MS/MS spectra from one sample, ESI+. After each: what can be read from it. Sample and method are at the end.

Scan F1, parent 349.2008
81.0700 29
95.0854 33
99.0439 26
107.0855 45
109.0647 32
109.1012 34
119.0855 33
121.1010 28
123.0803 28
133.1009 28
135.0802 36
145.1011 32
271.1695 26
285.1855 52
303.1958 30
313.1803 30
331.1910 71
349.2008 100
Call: C20H29O5+; most likely C20H28O5 as [M+H]+. No structure assigned. Observed at 8.7 min.
Assigned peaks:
  349.2008: precursor
  331.1910: C20H27O4+ (loss of H2O)
  313.1803: C20H25O3+ (loss of 2 H2O)
  303.1958: C19H27O3+ (loss of CH2O2)
  285.1855: C19H25O2+ (loss of CH2O2 + H2O)
  271.1695: C18H23O2+ (loss of C2H6O3)
  145.1011: C11H13+
  135.0802: C9H11O+
  133.1009: C10H13+
  123.0803: C8H11O+
  119.0855: C9H11+
  109.1012: C8H13+
  109.0647: C7H9O+
  107.0855: C8H11+
  99.0439: C5H7O2+
  95.0854: C7H11+
  81.0700: C6H9+

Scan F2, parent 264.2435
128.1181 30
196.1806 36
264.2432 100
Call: Ion formula C16H30N3+; adduct and structure open. Observed at 8.7 min.
Assigned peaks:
  264.2432: precursor
  196.1806: C11H22N3+ (loss of C5H8)
  128.1181: C6H14N3+

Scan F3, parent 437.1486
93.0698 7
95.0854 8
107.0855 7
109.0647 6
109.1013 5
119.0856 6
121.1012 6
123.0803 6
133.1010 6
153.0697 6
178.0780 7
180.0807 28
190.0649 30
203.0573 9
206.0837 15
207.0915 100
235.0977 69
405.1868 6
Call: Level 3: C22H21ClN6O2 | [M+H]+ | Losartan carboxylic acid or isomer | CCCCc1nc(Cl)c(C(=O)O)n1Cc1ccc(-c2ccccc2-c2nn[nH]n2)cc1. Observed at 8.7 min.
Assigned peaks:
  235.0977: C14H11N4+
  207.0915: C14H11N2+
  206.0837: C14H10N2+•
  203.0573: C8H12ClN2O2+
  190.0649: C14H8N+
  180.0807: C13H10N+
  153.0697: C12H9+

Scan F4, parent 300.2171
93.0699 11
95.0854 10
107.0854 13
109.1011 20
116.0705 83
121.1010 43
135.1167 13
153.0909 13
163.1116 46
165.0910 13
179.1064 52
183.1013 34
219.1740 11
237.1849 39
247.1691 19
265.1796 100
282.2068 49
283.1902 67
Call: Ion formula C16H30NO4+; adduct and structure open. Observed at 8.8 min.
Assigned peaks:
  283.1902: C16H27O4+ (loss of NH3)
  282.2068: C16H28NO3+ (loss of H2O)
  265.1796: C16H25O3+ (loss of H2O + NH3)
  247.1691: C16H23O2+ (loss of 2 H2O + NH3)
  237.1849: C15H25O2+ (loss of CH5NO2)
  219.1740: C15H23O+ (loss of CH7NO3)
  183.1013: C10H15O3+
  165.0910: C10H13O2+
  163.1116: C11H15O+
  153.0909: C9H13O2+
  135.1167: C10H15+
  109.1011: C8H13+
  107.0854: C8H11+
  95.0854: C7H11+
  93.0699: C7H9+

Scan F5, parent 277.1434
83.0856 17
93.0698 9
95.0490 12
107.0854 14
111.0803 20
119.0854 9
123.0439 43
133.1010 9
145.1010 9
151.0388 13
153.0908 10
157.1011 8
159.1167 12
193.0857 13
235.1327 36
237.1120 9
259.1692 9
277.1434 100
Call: Ion formula C16H21O4+; adduct and structure open. Observed at 8.8 min.
Assigned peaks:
  277.1434: precursor
  237.1120: C13H17O4+ (loss of C3H4)
  235.1327: C14H19O3+ (loss of C2H2O)
  193.0857: C11H13O3+ (loss of C5H8O)
  159.1167: C12H15+
  157.1011: C12H13+
  153.0908: C9H13O2+
  151.0388: C8H7O3+
  145.1010: C11H13+
  133.1010: C10H13+
  123.0439: C7H7O2+
  119.0854: C9H11+
  111.0803: C7H11O+
  107.0854: C8H11+
  95.0490: C6H7O+
  93.0698: C7H9+
  83.0856: C6H11+

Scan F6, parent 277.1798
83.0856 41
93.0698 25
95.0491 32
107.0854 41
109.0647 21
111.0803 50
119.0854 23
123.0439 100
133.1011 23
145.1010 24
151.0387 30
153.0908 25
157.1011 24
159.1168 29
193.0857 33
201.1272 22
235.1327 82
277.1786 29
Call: Ion formula C17H25O3+; adduct and structure open. Observed at 8.8 min.
Assigned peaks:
  277.1786: precursor
  235.1327: C14H19O3+ (loss of C3H6)
  201.1272: C14H17O+ (loss of C3H8O2)
  193.0857: C11H13O3+ (loss of C6H12)
  159.1168: C12H15+
  157.1011: C12H13+
  153.0908: C9H13O2+
  151.0387: C8H7O3+
  145.1010: C11H13+
  133.1011: C10H13+
  123.0439: C7H7O2+
  119.0854: C9H11+
  111.0803: C7H11O+
  109.0647: C7H9O+
  107.0854: C8H11+
  95.0491: C6H7O+
  93.0698: C7H9+
  83.0856: C6H11+

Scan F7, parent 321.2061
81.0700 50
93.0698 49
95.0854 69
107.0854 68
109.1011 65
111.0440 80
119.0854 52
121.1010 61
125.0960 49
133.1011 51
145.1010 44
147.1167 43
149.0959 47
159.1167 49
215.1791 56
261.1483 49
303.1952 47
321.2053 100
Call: C19H29O4+; most likely C19H28O4 as [M+H]+. No structure assigned. Observed at 8.8 min.
Assigned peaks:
  321.2053: precursor
  303.1952: C19H27O3+ (loss of H2O)
  261.1483: C16H21O3+ (loss of C3H8O)
  215.1791: C16H23+
  159.1167: C12H15+
  149.0959: C10H13O+
  147.1167: C11H15+
  145.1010: C11H13+
  133.1011: C10H13+
  125.0960: C8H13O+
  119.0854: C9H11+
  111.0440: C6H7O2+
  109.1011: C8H13+
  107.0854: C8H11+
  95.0854: C7H11+
  93.0698: C7H9+
  81.0700: C6H9+

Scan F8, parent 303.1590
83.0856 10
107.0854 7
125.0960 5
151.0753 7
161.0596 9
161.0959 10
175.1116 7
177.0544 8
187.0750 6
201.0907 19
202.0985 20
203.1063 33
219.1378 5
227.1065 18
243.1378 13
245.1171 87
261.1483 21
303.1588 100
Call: Ion formula C18H23O4+; adduct and structure open. Observed at 8.8 min.
Assigned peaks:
  303.1588: precursor
  261.1483: C16H21O3+ (loss of C2H2O)
  245.1171: C15H17O3+ (loss of C3H6O)
  243.1378: C16H19O2+ (loss of C2H4O2)
  227.1065: C15H15O2+ (loss of C3H8O2)
  219.1378: C14H19O2+ (loss of C4H4O2)
  203.1063: C13H15O2+
  202.0985: C13H14O2+•
  201.0907: C13H13O2+
  187.0750: C12H11O2+
  177.0544: C10H9O3+
  175.1116: C12H15O+
  161.0959: C11H13O+
  161.0596: C10H9O2+
  151.0753: C9H11O2+
  125.0960: C8H13O+
  107.0854: C8H11+
  83.0856: C6H11+

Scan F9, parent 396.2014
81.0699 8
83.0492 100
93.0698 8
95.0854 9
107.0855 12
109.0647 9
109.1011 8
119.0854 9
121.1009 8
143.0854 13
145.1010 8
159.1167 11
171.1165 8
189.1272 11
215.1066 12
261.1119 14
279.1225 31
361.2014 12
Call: C20H30NO7+; most likely C20H26O7 as [M+NH4]+. No structure assigned. Observed at 8.8 min.
Assigned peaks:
  279.1225: C15H19O5+
  261.1119: C15H17O4+
  215.1066: C14H15O2+
  189.1272: C13H17O+
  171.1165: C13H15+
  159.1167: C12H15+
  145.1010: C11H13+
  143.0854: C11H11+
  119.0854: C9H11+
  109.1011: C8H13+
  109.0647: C7H9O+
  107.0855: C8H11+
  95.0854: C7H11+
  93.0698: C7H9+
  83.0492: C5H7O+
  81.0699: C6H9+

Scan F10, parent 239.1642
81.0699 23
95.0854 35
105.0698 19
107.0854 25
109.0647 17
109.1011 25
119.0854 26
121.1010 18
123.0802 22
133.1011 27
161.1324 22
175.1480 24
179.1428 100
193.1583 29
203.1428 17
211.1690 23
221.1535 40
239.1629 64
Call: Ion formula C14H23O3+; adduct and structure open. Observed at 8.8 min.
Assigned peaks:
  239.1629: precursor
  221.1535: C14H21O2+ (loss of H2O)
  211.1690: C13H23O2+ (loss of CO)
  203.1428: C14H19O+ (loss of 2 H2O)
  193.1583: C13H21O+ (loss of CH2O2)
  179.1428: C12H19O+ (loss of C2H4O2)
  175.1480: C13H19+ (loss of CH2O2 + H2O)
  161.1324: C12H17+ (loss of C2H6O3)
  133.1011: C10H13+
  123.0802: C8H11O+
  119.0854: C9H11+
  109.1011: C8H13+
  109.0647: C7H9O+
  107.0854: C8H11+
  105.0698: C8H9+
  95.0854: C7H11+
  81.0699: C6H9+

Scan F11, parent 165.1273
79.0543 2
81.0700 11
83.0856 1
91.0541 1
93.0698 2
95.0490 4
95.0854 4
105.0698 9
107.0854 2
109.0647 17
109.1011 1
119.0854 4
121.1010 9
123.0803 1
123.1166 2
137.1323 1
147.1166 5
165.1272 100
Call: Ion formula C11H17O+; adduct and structure open. Observed at 8.8 min.
Assigned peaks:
  165.1272: precursor
  147.1166: C11H15+ (loss of H2O)
  137.1323: C10H17+ (loss of CO)
  123.1166: C9H15+ (loss of C2H2O)
  123.0803: C8H11O+ (loss of C3H6)
  119.0854: C9H11+ (loss of C2H6O)
  109.1011: C8H13+ (loss of C3H4O)
  109.0647: C7H9O+ (loss of C4H8)
  107.0854: C8H11+ (loss of C3H6O)
  105.0698: C8H9+ (loss of C3H8O)
  95.0854: C7H11+ (loss of C4H6O)
  95.0490: C6H7O+ (loss of C5H10)
  93.0698: C7H9+ (loss of C4H8O)
  91.0541: C7H7+ (loss of C4H10O)
  83.0856: C6H11+ (loss of C5H6O)
  81.0700: C6H9+ (loss of C5H8O)
  79.0543: C6H7+ (loss of C5H10O)

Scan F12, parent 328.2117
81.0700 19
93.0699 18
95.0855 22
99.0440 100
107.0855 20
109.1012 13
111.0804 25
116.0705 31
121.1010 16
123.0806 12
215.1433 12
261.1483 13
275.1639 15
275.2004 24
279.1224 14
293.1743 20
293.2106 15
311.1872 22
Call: Ion formula C17H30NO5+; adduct and structure open. Observed at 8.8 min.
Assigned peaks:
  293.1743: C17H25O4+ (loss of H2O + NH3)
  275.1639: C17H23O3+ (loss of 2 H2O + NH3)
  261.1483: C16H21O3+ (loss of CH9NO2)
  215.1433: C15H19O+
  123.0806: C8H11O+
  116.0705: C5H10NO2+
  111.0804: C7H11O+
  109.1012: C8H13+
  107.0855: C8H11+
  99.0440: C5H7O2+
  95.0855: C7H11+
  93.0699: C7H9+
  81.0700: C6H9+

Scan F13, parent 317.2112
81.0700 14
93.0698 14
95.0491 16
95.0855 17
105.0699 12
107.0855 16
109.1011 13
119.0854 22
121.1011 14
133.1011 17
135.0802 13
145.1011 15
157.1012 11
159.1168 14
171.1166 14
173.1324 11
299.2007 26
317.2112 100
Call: Ion formula C20H29O3+; adduct and structure open. Observed at 8.8 min.
Assigned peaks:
  317.2112: precursor
  299.2007: C20H27O2+ (loss of H2O)
  173.1324: C13H17+
  171.1166: C13H15+
  159.1168: C12H15+
  157.1012: C12H13+
  145.1011: C11H13+
  135.0802: C9H11O+
  133.1011: C10H13+
  119.0854: C9H11+
  109.1011: C8H13+
  107.0855: C8H11+
  105.0699: C8H9+
  95.0855: C7H11+
  95.0491: C6H7O+
  93.0698: C7H9+
  81.0700: C6H9+

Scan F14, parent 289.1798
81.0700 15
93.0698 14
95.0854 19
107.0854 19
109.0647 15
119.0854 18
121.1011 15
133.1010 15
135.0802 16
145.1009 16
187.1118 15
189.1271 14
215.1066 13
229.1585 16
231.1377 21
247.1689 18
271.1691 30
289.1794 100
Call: Ion formula C18H25O3+; adduct and structure open. Observed at 8.9 min.
Assigned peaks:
  289.1794: precursor
  271.1691: C18H23O2+ (loss of H2O)
  247.1689: C16H23O2+ (loss of C2H2O)
  231.1377: C15H19O2+ (loss of C3H6O)
  229.1585: C16H21O+ (loss of C2H4O2)
  215.1066: C14H15O2+ (loss of C4H10O)
  189.1271: C13H17O+
  187.1118: C13H15O+
  145.1009: C11H13+
  135.0802: C9H11O+
  133.1010: C10H13+
  119.0854: C9H11+
  109.0647: C7H9O+
  107.0854: C8H11+
  95.0854: C7H11+
  93.0698: C7H9+
  81.0700: C6H9+

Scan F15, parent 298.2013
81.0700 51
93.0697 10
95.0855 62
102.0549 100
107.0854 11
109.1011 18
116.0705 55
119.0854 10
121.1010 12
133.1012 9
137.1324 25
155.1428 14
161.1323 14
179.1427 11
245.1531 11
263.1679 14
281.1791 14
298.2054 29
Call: Ion formula C16H28NO4+; adduct and structure open. Observed at 8.9 min.
Assigned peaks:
  245.1531: C16H21O2+ (loss of 2 H2O + NH3)
  179.1427: C12H19O+
  161.1323: C12H17+
  155.1428: C10H19O+
  137.1324: C10H17+
  133.1012: C10H13+
  119.0854: C9H11+
  116.0705: C5H10NO2+
  109.1011: C8H13+
  107.0854: C8H11+
  102.0549: C4H8NO2+
  95.0855: C7H11+
  93.0697: C7H9+
  81.0700: C6H9+

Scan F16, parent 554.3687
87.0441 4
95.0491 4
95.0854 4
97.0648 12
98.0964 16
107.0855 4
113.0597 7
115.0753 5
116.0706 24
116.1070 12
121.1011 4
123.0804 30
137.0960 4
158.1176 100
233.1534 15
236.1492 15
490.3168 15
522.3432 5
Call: C30H52NO8+; most likely C30H51NO8 as [M+H]+. No structure assigned. Observed at 8.9 min.
Assigned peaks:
  522.3432: C29H48NO7+ (loss of CH4O)
  490.3168: C28H44NO6+ (loss of C2H8O2)
  236.1492: C10H22NO5+
  233.1534: C15H21O2+
  158.1176: C8H16NO2+
  137.0960: C9H13O+
  123.0804: C8H11O+
  116.1070: C6H14NO+
  116.0706: C5H10NO2+
  115.0753: C6H11O2+
  113.0597: C6H9O2+
  107.0855: C8H11+
  98.0964: C6H12N+
  97.0648: C6H9O+
  95.0491: C6H7O+
  87.0441: C4H7O2+
Possible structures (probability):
  CCC1OC(=O)C(C)=CC(C)C(OC2OC(C)CC(N(C)C)C2O)C(C)(OC)CC(C)C(=O)C(C)=CC1(C)O as [M+H]+, p=25%
  CCC1OC(=O)C(C)C(O)C(C)C(OC2OC(C)CC(N(C)C)C2O)C(C)(OC)CC(C)C(=O)C(C)=CC1(C)O as [M+H-H2O]+, p=6%
  CCC1OC(=O)C(C)C(O)C(C)C(OC2OC(C)CC(N(C)C)C2O)C(C)(OC)CC(C)=C2OC1(C)C=C2C as [M+H]+, p=6%
  CCC1OC(=O)C(C)C(=O)C(C)C(OC2OC(C)CC(N(C)C)C2O)C(C)(OC)CC(C)C(=O)C(C)=CC1C as [M+H]+ (in silico), p=3%
  not listed, p=60%

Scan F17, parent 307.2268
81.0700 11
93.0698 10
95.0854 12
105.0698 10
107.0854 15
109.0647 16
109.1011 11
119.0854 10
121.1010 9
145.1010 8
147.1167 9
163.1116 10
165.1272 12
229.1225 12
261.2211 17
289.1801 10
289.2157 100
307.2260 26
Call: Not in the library, but it fragments like 8-[3-oxo-2-[(E)-pent-2-enyl]cyclopenten-1-yl]octanoic acid (CCC=CCC1=C(CCCCCCCC(=O)O)CCC1=O) offset by +14.0157 = +CH2. 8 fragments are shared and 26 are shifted. So [M+H]+ of C19H30O3. The link is tentative. Observed at 8.9 min.
Assigned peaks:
  307.2260: precursor
  289.2157: C19H29O2+ (loss of H2O)
  261.2211: C18H29O+ (loss of CH2O2)
  163.1116: C11H15O+
  147.1167: C11H15+
  145.1010: C11H13+
  119.0854: C9H11+
  109.1011: C8H13+
  109.0647: C7H9O+
  107.0854: C8H11+
  105.0698: C8H9+
  95.0854: C7H11+
  93.0698: C7H9+
  81.0700: C6H9+

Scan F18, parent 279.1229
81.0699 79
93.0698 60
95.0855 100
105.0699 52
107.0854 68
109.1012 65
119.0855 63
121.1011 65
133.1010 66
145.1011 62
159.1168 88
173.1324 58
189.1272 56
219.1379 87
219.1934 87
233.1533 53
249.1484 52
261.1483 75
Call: C15H19O5+; most likely C15H18O5 as [M+H]+. No structure assigned. Observed at 9.0 min.
Assigned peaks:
  189.1272: C13H17O+ (loss of C2H2O4)
  173.1324: C13H17+
  159.1168: C12H15+
  145.1011: C11H13+
  133.1010: C10H13+
  119.0855: C9H11+
  109.1012: C8H13+
  107.0854: C8H11+
  105.0699: C8H9+
  95.0855: C7H11+
  93.0698: C7H9+
  81.0699: C6H9+

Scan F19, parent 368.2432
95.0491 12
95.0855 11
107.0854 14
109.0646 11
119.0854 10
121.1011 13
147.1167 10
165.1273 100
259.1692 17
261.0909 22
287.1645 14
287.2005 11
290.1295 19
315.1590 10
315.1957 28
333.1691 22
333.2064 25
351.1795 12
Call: C20H34NO5+; most likely C20H30O5 as [M+NH4]+. No structure assigned. Observed at 9.0 min.
Assigned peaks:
  333.2064: C20H29O4+ (loss of H2O + NH3)
  315.1957: C20H27O3+ (loss of 2 H2O + NH3)
  287.2005: C19H27O2+ (loss of CH7NO3)
  287.1645: C18H23O3+ (loss of C2H11NO2)
  259.1692: C17H23O2+
  165.1273: C11H17O+
  147.1167: C11H15+
  119.0854: C9H11+
  109.0646: C7H9O+
  107.0854: C8H11+
  95.0855: C7H11+
  95.0491: C6H7O+
Possible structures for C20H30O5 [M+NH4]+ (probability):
  Chalcolactone, CC1CC(C)C(O)C(C)C(=O)CC(=O)OC(C)C(C)C=CC=CC1=O, p=26%
  Kromycin, CCC1OC(=O)C(C)C(=O)C(C)=CC(C)CC(C)C(=O)C=CC1(C)O, p=3%
  not listed, p=71%

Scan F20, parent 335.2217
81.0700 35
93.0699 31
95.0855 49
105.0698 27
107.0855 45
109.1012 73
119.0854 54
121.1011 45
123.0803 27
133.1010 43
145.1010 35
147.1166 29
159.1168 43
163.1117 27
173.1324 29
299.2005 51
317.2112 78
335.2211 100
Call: Ion formula C20H31O4+; adduct and structure open. Observed at 9.0 min.
Assigned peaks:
  335.2211: precursor
  317.2112: C20H29O3+ (loss of H2O)
  299.2005: C20H27O2+ (loss of 2 H2O)
  173.1324: C13H17+
  163.1117: C11H15O+
  159.1168: C12H15+
  147.1166: C11H15+
  145.1010: C11H13+
  133.1010: C10H13+
  123.0803: C8H11O+
  119.0854: C9H11+
  109.1012: C8H13+
  107.0855: C8H11+
  105.0698: C8H9+
  95.0855: C7H11+
  93.0699: C7H9+
  81.0700: C6H9+

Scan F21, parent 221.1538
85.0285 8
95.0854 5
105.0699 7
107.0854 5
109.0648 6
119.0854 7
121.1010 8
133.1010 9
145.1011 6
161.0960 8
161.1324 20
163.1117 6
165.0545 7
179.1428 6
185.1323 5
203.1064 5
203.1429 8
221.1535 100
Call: Ion formula C14H21O2+; adduct and structure open. Observed at 9.0 min.
Assigned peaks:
  221.1535: precursor
  203.1429: C14H19O+ (loss of H2O)
  185.1323: C14H17+ (loss of 2 H2O)
  179.1428: C12H19O+ (loss of C2H2O)
  163.1117: C11H15O+ (loss of C3H6O)
  161.1324: C12H17+ (loss of C2H4O2)
  161.0960: C11H13O+ (loss of C3H8O)
  145.1011: C11H13+ (loss of C3H8O2)
  133.1010: C10H13+ (loss of C4H8O2)
  119.0854: C9H11+
  109.0648: C7H9O+
  107.0854: C8H11+
  105.0699: C8H9+
  95.0854: C7H11+
  85.0285: C4H5O2+

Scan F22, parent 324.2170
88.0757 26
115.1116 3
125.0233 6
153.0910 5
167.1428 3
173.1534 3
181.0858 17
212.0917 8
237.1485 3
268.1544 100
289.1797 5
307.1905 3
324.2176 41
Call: Ion formula C18H30NO4+; adduct and structure open. Observed at 9.0 min.
Assigned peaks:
  324.2176: precursor
  289.1797: C18H25O3+ (loss of H2O + NH3)
  268.1544: C14H22NO4+ (loss of C4H8)
  212.0917: C10H14NO4+
  181.0858: C10H13O3+
  153.0910: C9H13O2+
  125.0233: C6H5O3+
  88.0757: C4H10NO+

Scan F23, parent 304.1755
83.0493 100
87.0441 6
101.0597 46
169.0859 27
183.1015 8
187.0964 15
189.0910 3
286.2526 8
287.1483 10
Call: C14H26NO6+; most likely C14H22O6 as [M+NH4]+. No structure assigned. Observed at 9.0 min.
Assigned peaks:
  287.1483: C14H23O6+ (loss of NH3)
  187.0964: C9H15O4+
  183.1015: C10H15O3+
  169.0859: C9H13O3+
  101.0597: C5H9O2+
  87.0441: C4H7O2+
  83.0493: C5H7O+

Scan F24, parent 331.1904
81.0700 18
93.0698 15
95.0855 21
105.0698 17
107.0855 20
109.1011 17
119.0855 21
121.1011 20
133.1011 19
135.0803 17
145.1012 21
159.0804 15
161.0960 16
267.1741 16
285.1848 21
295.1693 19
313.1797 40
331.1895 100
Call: Ion formula C20H27O4+; adduct and structure open. Observed at 9.1 min.
Assigned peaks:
  331.1895: precursor
  313.1797: C20H25O3+ (loss of H2O)
  295.1693: C20H23O2+ (loss of 2 H2O)
  285.1848: C19H25O2+ (loss of CH2O2)
  267.1741: C19H23O+ (loss of CH2O2 + H2O)
  161.0960: C11H13O+
  159.0804: C11H11O+
  145.1012: C11H13+
  135.0803: C9H11O+
  133.1011: C10H13+
  119.0855: C9H11+
  109.1011: C8H13+
  107.0855: C8H11+
  105.0698: C8H9+
  95.0855: C7H11+
  93.0698: C7H9+
  81.0700: C6H9+

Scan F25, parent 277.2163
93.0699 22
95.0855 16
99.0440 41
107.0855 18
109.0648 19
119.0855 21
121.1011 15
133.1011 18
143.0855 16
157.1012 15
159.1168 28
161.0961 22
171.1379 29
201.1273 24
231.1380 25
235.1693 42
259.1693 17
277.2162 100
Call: Ion formula C18H29O2+; adduct and structure open. Observed at 9.1 min.
Assigned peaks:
  277.2162: precursor
  235.1693: C15H23O2+ (loss of C3H6)
  171.1379: C10H19O2+
  161.0961: C11H13O+
  159.1168: C12H15+
  143.0855: C11H11+
  133.1011: C10H13+
  119.0855: C9H11+
  109.0648: C7H9O+
  107.0855: C8H11+
  99.0440: C5H7O2+
  95.0855: C7H11+
  93.0699: C7H9+

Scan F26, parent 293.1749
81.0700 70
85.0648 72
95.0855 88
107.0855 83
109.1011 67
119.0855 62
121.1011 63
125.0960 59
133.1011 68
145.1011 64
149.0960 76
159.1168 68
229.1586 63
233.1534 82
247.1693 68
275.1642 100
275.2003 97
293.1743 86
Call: Ion formula C17H25O4+; adduct and structure open. Observed at 9.1 min.
Assigned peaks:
  293.1743: precursor
  275.1642: C17H23O3+ (loss of H2O)
  247.1693: C16H23O2+ (loss of CH2O2)
  233.1534: C15H21O2+ (loss of C2H4O2)
  229.1586: C16H21O+ (loss of CH2O2 + H2O)
  159.1168: C12H15+
  149.0960: C10H13O+
  145.1011: C11H13+
  133.1011: C10H13+
  125.0960: C8H13O+
  119.0855: C9H11+
  109.1011: C8H13+
  107.0855: C8H11+
  95.0855: C7H11+
  85.0648: C5H9O+
  81.0700: C6H9+

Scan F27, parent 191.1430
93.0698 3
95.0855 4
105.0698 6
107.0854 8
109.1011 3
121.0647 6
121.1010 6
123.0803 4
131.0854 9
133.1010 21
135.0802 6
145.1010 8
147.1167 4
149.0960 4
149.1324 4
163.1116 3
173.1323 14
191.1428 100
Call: Ion formula C13H19O+; adduct and structure open. Observed at 9.1 min.
Assigned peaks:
  191.1428: precursor
  173.1323: C13H17+ (loss of H2O)
  163.1116: C11H15O+ (loss of C2H4)
  149.1324: C11H17+ (loss of C2H2O)
  149.0960: C10H13O+ (loss of C3H6)
  147.1167: C11H15+ (loss of C2H4O)
  145.1010: C11H13+ (loss of C2H6O)
  135.0802: C9H11O+ (loss of C4H8)
  133.1010: C10H13+ (loss of C3H6O)
  131.0854: C10H11+ (loss of C3H8O)
  123.0803: C8H11O+ (loss of C5H8)
  121.0647: C8H9O+ (loss of C5H10)
  109.1011: C8H13+ (loss of C5H6O)
  107.0854: C8H11+ (loss of C5H8O)
  105.0698: C8H9+ (loss of C5H10O)
  95.0855: C7H11+ (loss of C6H8O)
  93.0698: C7H9+ (loss of C6H10O)

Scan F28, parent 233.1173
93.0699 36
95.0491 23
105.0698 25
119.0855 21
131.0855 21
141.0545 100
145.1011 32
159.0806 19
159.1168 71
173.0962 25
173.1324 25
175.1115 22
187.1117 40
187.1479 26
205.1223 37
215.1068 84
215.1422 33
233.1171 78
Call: Ion formula C14H17O3+; adduct and structure open. Observed at 9.1 min.
Assigned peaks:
  233.1171: precursor
  215.1068: C14H15O2+ (loss of H2O)
  205.1223: C13H17O2+ (loss of CO)
  187.1117: C13H15O+ (loss of CH2O2)
  175.1115: C12H15O+ (loss of C2H2O2)
  173.0962: C12H13O+ (loss of C2H4O2)
  159.1168: C12H15+ (loss of C2H2O3)
  159.0806: C11H11O+ (loss of C3H6O2)
  145.1011: C11H13+ (loss of C3H4O3)
  141.0545: C7H9O3+ (loss of C7H8)
  131.0855: C10H11+
  119.0855: C9H11+
  105.0698: C8H9+
  95.0491: C6H7O+
  93.0699: C7H9+

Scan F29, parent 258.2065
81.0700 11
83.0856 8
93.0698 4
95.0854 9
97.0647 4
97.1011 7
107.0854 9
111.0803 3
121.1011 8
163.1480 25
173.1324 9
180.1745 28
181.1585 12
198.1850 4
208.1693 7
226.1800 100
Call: Ion formula C14H28NO3+; adduct and structure open. Observed at 9.1 min.
Assigned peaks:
  226.1800: C13H24NO2+ (loss of CH4O)
  208.1693: C13H22NO+ (loss of CH6O2)
  198.1850: C12H24NO+ (loss of C2H4O2)
  181.1585: C12H21O+ (loss of C2H7NO2)
  180.1745: C12H22N+ (loss of C2H6O3)
  173.1324: C13H17+ (loss of CH11NO3)
  163.1480: C12H19+ (loss of C2H9NO3)
  107.0854: C8H11+
  97.1011: C7H13+
  95.0854: C7H11+
  93.0698: C7H9+
  83.0856: C6H11+
  81.0700: C6H9+

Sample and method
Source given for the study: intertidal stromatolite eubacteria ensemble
Instrument: Q Exactive
Study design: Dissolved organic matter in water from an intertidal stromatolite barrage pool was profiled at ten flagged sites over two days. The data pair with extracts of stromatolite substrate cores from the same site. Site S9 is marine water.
Sample: site: S3; setting: stromatolite barrage pool; material: pool water (dissolved organic matter); extract: methanol (100%); method: C18 reverse phase, positive ESI, Q Exactive
Data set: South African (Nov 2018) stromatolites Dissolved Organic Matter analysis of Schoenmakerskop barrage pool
